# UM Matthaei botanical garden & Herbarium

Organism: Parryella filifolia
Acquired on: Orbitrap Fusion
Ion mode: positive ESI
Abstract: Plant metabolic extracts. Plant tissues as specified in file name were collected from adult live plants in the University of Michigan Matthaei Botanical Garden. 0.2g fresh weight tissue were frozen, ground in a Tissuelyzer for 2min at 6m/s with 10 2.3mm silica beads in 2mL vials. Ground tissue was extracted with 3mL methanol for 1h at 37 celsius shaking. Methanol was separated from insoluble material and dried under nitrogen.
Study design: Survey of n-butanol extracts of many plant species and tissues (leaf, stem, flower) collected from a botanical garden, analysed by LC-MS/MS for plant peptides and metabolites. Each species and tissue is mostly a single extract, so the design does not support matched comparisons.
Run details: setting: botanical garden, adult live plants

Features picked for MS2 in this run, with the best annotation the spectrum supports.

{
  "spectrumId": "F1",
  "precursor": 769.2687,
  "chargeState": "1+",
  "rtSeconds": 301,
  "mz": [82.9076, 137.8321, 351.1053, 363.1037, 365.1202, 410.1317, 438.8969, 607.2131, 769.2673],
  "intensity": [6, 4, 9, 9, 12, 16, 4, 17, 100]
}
Ion C37H46NaO16+, likely [M+Na]+ of C37H46O16; structure open. Confidence 0.95.
Chance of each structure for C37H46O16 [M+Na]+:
COc1cc(C2OCC3C(c4cc(OC)c(OC(CO)C(O)c5ccc(OC6OC(CO)C(O)C(O)C6O)c(OC)c5)c(OC)c4)OCC23)ccc1O (in silico) 14%
COc1cc(C2OC(c3cc(OC)c(OC(CO)C(O)c4ccc(OC5OC(CO)C(O)C(O)C5O)c(OC)c4)c(OC)c3)C3COCC23)ccc1O 4%
not listed 82%
Assigned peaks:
769.2673: C37H46NaO16+ precursor
607.2131: C31H36NaO11+
410.1317: C30H18O2+•
365.1202: C16H22NaO8+
351.1053: C15H20NaO8+

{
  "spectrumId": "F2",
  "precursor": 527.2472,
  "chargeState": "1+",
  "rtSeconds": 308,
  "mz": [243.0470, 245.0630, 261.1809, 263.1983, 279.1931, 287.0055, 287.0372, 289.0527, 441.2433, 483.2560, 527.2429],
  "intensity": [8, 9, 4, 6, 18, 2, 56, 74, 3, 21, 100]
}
No annotation.

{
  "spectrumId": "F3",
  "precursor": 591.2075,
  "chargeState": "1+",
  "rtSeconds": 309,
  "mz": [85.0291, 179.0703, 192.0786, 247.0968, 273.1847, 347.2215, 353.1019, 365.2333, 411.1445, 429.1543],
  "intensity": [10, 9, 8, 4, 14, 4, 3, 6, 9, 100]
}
Ion C29H35O13+, likely [M+H]+ of C29H34O13; structure open. Confidence 0.99.
Assigned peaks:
429.1543: C23H25O8+
411.1445: C23H23O7+
273.1847: C18H25O2+
179.0703: C10H11O3+
85.0291: C4H5O2+

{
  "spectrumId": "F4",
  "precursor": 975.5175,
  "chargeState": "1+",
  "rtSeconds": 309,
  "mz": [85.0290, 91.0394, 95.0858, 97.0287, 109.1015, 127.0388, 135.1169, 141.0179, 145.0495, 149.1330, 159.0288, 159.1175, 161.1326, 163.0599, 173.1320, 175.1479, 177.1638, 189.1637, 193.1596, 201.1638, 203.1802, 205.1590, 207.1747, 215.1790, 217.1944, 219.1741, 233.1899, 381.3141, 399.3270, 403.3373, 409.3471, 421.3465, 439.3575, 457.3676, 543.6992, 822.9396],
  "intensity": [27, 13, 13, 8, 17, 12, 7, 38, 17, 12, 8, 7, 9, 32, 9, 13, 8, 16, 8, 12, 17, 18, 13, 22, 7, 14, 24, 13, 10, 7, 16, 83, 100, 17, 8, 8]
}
Ion C48H79O20+, likely [M+H]+ of C48H78O20; structure open. Confidence 0.91.
Assigned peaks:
457.3676: C30H49O3+
439.3575: C30H47O2+
421.3465: C30H45O+
409.3471: C29H45O+
403.3373: C30H43+
399.3270: C27H43O2+
381.3141: C27H41O+
233.1899: C16H25O+
219.1741: C15H23O+
217.1944: C16H25+
215.1790: C16H23+
207.1747: C14H23O+
205.1590: C14H21O+
203.1802: C15H23+
201.1638: C15H21+
193.1596: C13H21O+
189.1637: C14H21+
177.1638: C13H21+
175.1479: C13H19+
173.1320: C13H17+
163.0599: C6H11O5+
161.1326: C12H17+
159.1175: C12H15+
159.0288: C6H7O5+
149.1330: C11H17+
145.0495: C6H9O4+
141.0179: C6H5O4+
135.1169: C10H15+
127.0388: C6H7O3+
109.1015: C8H13+
97.0287: C5H5O2+
95.0858: C7H11+
91.0394: C3H7O3+
85.0290: C4H5O2+

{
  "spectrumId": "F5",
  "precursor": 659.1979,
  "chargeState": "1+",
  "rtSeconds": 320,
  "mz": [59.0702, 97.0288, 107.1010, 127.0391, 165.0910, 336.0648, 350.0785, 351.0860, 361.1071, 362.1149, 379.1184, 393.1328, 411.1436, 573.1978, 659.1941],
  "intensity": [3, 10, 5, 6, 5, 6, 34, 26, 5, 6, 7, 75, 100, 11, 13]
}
Ion C32H35O15+, likely [M+H]+ of C32H34O15; structure open. Confidence 0.92.
Assigned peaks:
659.1941: C32H35O15+ precursor
573.1978: C29H33O12+
411.1436: C23H23O7+
393.1328: C23H21O6+
379.1184: C22H19O6+
361.1071: C22H17O5+
351.0860: C20H15O6+
350.0785: C20H14O6+•
165.0910: C10H13O2+
127.0391: C6H7O3+
97.0288: C5H5O2+

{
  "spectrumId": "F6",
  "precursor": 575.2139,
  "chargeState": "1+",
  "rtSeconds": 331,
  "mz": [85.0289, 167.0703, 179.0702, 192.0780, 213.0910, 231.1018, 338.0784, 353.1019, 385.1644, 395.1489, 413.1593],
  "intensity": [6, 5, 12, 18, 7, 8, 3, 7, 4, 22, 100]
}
Ion C29H35O12+, likely [M+H]+ of C29H34O12; structure open. Confidence 1.00.
Assigned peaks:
413.1593: C23H25O7+
395.1489: C23H23O6+
353.1019: C20H17O6+
231.1018: C14H15O3+
213.0910: C14H13O2+
192.0780: C11H12O3+•
179.0702: C10H11O3+
167.0703: C9H11O3+
85.0289: C4H5O2+

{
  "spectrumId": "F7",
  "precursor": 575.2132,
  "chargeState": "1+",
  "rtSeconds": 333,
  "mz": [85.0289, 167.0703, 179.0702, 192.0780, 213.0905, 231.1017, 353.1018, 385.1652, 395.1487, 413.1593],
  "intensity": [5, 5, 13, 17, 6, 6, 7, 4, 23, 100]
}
Ion C29H35O12+, likely [M+H]+ of C29H34O12; structure open. Confidence 1.00.
Assigned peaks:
413.1593: C23H25O7+
395.1487: C23H23O6+
353.1018: C20H17O6+
231.1017: C14H15O3+
213.0905: C14H13O2+
192.0780: C11H12O3+•
179.0702: C10H11O3+
167.0703: C9H11O3+
85.0289: C4H5O2+

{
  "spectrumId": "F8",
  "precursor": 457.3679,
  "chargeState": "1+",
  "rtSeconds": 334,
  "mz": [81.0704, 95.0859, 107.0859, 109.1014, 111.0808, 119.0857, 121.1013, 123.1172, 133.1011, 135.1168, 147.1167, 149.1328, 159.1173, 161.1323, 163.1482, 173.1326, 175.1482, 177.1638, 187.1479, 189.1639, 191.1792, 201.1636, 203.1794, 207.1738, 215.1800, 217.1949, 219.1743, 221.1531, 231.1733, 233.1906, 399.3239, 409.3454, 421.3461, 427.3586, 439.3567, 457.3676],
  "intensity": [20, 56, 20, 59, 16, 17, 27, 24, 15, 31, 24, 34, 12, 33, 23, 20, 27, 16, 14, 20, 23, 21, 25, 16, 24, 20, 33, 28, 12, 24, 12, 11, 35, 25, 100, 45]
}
Composition C30H49O3+; not identified further. Confidence 1.00.
Assigned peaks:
457.3676: C30H49O3+ precursor
439.3567: C30H47O2+
427.3586: C29H47O2+
421.3461: C30H45O+
409.3454: C29H45O+
233.1906: C16H25O+
221.1531: C14H21O2+
219.1743: C15H23O+
217.1949: C16H25+
215.1800: C16H23+
207.1738: C14H23O+
203.1794: C15H23+
201.1636: C15H21+
191.1792: C14H23+
189.1639: C14H21+
187.1479: C14H19+
177.1638: C13H21+
175.1482: C13H19+
173.1326: C13H17+
163.1482: C12H19+
161.1323: C12H17+
159.1173: C12H15+
149.1328: C11H17+
147.1167: C11H15+
135.1168: C10H15+
133.1011: C10H13+
123.1172: C9H15+
121.1013: C9H13+
119.0857: C9H11+
111.0808: C7H11O+
109.1014: C8H13+
107.0859: C8H11+
95.0859: C7H11+
81.0704: C6H9+

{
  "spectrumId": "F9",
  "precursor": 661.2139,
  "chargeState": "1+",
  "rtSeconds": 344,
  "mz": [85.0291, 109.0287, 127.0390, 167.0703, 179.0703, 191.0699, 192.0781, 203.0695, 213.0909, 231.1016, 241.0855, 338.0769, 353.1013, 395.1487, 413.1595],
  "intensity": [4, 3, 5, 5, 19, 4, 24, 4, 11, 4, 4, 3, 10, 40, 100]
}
Ion C32H37O15+, likely [M+H]+ of C32H36O15; structure open. Likely class: Isoflavonoids. Confidence 0.99.
Assigned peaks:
413.1595: C23H25O7+
395.1487: C23H23O6+
353.1013: C20H17O6+
213.0909: C14H13O2+
192.0781: C11H12O3+•
179.0703: C10H11O3+
167.0703: C9H11O3+
127.0390: C6H7O3+
85.0291: C4H5O2+

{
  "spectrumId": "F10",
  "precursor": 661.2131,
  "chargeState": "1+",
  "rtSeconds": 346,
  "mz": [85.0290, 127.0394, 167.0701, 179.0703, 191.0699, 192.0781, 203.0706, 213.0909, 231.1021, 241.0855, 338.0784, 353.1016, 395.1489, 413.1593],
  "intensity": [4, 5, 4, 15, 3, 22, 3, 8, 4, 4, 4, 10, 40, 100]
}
Ion C32H37O15+, likely [M+H]+ of C32H36O15; structure open. Likely class: Isoflavonoids. Confidence 0.99.
Assigned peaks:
413.1593: C23H25O7+
395.1489: C23H23O6+
353.1016: C20H17O6+
231.1021: C14H15O3+
213.0909: C14H13O2+
192.0781: C11H12O3+•
179.0703: C10H11O3+
127.0394: C6H7O3+

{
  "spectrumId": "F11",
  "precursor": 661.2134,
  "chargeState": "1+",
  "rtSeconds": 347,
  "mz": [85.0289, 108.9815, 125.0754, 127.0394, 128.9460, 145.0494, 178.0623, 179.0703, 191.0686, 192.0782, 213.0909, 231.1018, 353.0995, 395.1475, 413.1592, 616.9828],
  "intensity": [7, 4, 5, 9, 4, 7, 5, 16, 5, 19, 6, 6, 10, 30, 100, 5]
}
Ion C32H37O15+, likely [M+H]+ of C32H36O15; structure open. Likely class: Isoflavonoids. Confidence 0.98.
Assigned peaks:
413.1592: C23H25O7+
395.1475: C23H23O6+
231.1018: C14H15O3+
213.0909: C14H13O2+
192.0782: C11H12O3+•
179.0703: C10H11O3+
145.0494: C6H9O4+
127.0394: C6H7O3+
85.0289: C4H5O2+

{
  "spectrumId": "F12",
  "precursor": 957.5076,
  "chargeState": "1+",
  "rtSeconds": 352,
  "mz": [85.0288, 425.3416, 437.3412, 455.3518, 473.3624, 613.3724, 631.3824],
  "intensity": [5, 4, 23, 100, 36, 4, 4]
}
Ion C48H77O19+, likely [M+H]+ of C48H76O19; structure open. Confidence 0.93.
Chance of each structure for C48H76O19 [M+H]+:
CC1OC(OC2C(OC3C(OC4CCC5(C)C(CCC6(C)C5CC=C5C7CC(C)(C)CC(O)C7(C)CC(=O)C56C)C4(C)CO)OC(C(=O)O)C(O)C3O)OC(CO)C(O)C2O)C(O)C(O)C1O 7%
CC1OC(OC2C(OC3C(OC4CCC5(C)C(CCC6(C)C5C(=O)C=C5C7CC(C)(C)CC(O)C7(C)CCC56C)C4(C)CO)OC(C(=O)O)C(O)C3O)OC(CO)C(O)C2O)C(O)C(O)C1O 4%
not listed 89%
Assigned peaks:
631.3824: C36H55O9+
613.3724: C36H53O8+
473.3624: C30H49O4+
455.3518: C30H47O3+
437.3412: C30H45O2+
85.0288: C4H5O2+

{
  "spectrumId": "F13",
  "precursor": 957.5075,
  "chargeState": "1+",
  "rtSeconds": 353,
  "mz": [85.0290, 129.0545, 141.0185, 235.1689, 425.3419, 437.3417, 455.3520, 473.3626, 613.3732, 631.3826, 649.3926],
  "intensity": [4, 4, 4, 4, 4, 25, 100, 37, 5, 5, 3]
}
Ion C48H77O19+, likely [M+H]+ of C48H76O19; structure open. Confidence 0.93.
Chance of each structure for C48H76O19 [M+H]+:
CC1OC(OC2C(OC3C(OC4CCC5(C)C(CCC6(C)C5CC=C5C7CC(C)(C)CC(O)C7(C)CC(=O)C56C)C4(C)CO)OC(C(=O)O)C(O)C3O)OC(CO)C(O)C2O)C(O)C(O)C1O 7%
CC1OC(OC2C(OC3C(OC4CCC5(C)C(CCC6(C)C5C(=O)C=C5C7CC(C)(C)CC(O)C7(C)CCC56C)C4(C)CO)OC(C(=O)O)C(O)C3O)OC(CO)C(O)C2O)C(O)C(O)C1O 4%
not listed 89%
Assigned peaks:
631.3826: C36H55O9+
613.3732: C36H53O8+
473.3626: C30H49O4+
455.3520: C30H47O3+
437.3417: C30H45O2+
425.3419: C29H45O2+
141.0185: C6H5O4+
129.0545: C6H9O3+
85.0290: C4H5O2+

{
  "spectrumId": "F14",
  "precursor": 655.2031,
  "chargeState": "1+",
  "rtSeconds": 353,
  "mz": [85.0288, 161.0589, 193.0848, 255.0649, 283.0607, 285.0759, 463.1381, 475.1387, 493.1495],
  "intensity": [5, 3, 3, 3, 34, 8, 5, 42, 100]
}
Ion C33H35O14+, likely [M+H]+ of C33H34O14; structure open. Confidence 0.97.
Chance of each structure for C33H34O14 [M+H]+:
COc1ccc(-c2coc3c4c(ccc3c2=O)OC(c2cc(OC)c(O)c(OC)c2)C(COC2OC(CO)C(O)C(O)C2O)O4)cc1 (in silico) 11%
COc1ccc(-c2coc3c4c(ccc3c2=O)OC(c2cc(OC)c(OC3OC(CO)C(O)C(O)C3O)c(OC)c2)C(CO)O4)cc1 (in silico) 6%
not listed 83%
Assigned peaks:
493.1495: C27H25O9+
475.1387: C27H23O8+
463.1381: C26H23O8+
285.0759: C16H13O5+
283.0607: C16H11O5+
85.0288: C4H5O2+

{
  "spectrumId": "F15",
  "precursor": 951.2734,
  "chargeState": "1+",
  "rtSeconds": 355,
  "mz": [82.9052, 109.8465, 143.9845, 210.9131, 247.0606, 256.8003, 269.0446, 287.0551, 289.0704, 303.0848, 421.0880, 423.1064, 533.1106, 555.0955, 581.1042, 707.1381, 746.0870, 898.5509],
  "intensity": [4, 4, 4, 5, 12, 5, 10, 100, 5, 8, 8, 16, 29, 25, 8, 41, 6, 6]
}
Not annotated.

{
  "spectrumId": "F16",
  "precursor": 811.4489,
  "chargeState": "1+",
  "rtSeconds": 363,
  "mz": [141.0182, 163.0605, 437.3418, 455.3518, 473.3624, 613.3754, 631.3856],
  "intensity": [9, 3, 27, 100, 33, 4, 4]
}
Ion C42H67O15+, likely [M+H]+ of C42H66O15; structure open. Confidence 0.92.
Chance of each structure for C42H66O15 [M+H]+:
Azukisaponin III, CC1(C(=O)O)CCC2(C)CCC3(C)C(=CCC4C5(C)CCC(OC6OC(C(=O)O)C(O)C(O)C6OC6OC(CO)C(O)C(O)C6O)C(C)(CO)C5CCC43C)C2C1 10%
not listed 90%
Assigned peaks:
473.3624: C30H49O4+
455.3518: C30H47O3+
437.3418: C30H45O2+
141.0182: C6H5O4+

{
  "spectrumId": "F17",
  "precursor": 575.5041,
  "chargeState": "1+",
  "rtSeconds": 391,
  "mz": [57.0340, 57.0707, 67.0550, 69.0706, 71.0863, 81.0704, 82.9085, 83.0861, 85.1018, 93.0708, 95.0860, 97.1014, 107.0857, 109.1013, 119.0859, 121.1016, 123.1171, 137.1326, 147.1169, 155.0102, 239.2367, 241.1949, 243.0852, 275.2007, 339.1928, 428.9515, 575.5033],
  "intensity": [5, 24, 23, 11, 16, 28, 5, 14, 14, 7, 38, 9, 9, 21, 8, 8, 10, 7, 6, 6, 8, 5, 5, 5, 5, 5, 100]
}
Ion C37H67O4+, likely [M+H-H2O]+ of C37H68O5; structure open. Confidence 0.92.
Assigned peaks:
575.5033: C37H67O4+ precursor
275.2007: C18H27O2+
241.1949: C18H25+
239.2367: C16H31O+
147.1169: C11H15+
137.1326: C10H17+
123.1171: C9H15+
121.1016: C9H13+
119.0859: C9H11+
109.1013: C8H13+
107.0857: C8H11+
97.1014: C7H13+
95.0860: C7H11+
93.0708: C7H9+
85.1018: C6H13+
83.0861: C6H11+
81.0704: C6H9+
71.0863: C5H11+
69.0706: C5H9+
67.0550: C5H7+
57.0707: C4H9+
57.0340: C3H5O+

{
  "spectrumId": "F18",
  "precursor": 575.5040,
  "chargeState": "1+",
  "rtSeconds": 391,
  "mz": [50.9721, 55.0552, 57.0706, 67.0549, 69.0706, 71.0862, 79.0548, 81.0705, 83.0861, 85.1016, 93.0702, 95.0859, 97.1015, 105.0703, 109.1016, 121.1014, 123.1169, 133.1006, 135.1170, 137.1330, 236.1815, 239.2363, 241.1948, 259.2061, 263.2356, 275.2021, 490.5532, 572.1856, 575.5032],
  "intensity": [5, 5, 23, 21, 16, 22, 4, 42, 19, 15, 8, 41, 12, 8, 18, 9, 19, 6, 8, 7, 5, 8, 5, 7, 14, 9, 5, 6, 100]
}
Ion C37H67O4+, likely [M+H-H2O]+ of C37H68O5; structure open. Likely class: Glycerolipids. Confidence 0.92.
Assigned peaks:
575.5032: C37H67O4+ precursor
275.2021: C18H27O2+
259.2061: C18H27O+
241.1948: C18H25+
239.2363: C16H31O+
137.1330: C10H17+
135.1170: C10H15+
133.1006: C10H13+
123.1169: C9H15+
121.1014: C9H13+
109.1016: C8H13+
105.0703: C8H9+
97.1015: C7H13+
95.0859: C7H11+
93.0702: C7H9+
85.1016: C6H13+
83.0861: C6H11+
81.0705: C6H9+
79.0548: C6H7+
71.0862: C5H11+
69.0706: C5H9+
67.0549: C5H7+
57.0706: C4H9+
55.0552: C4H7+
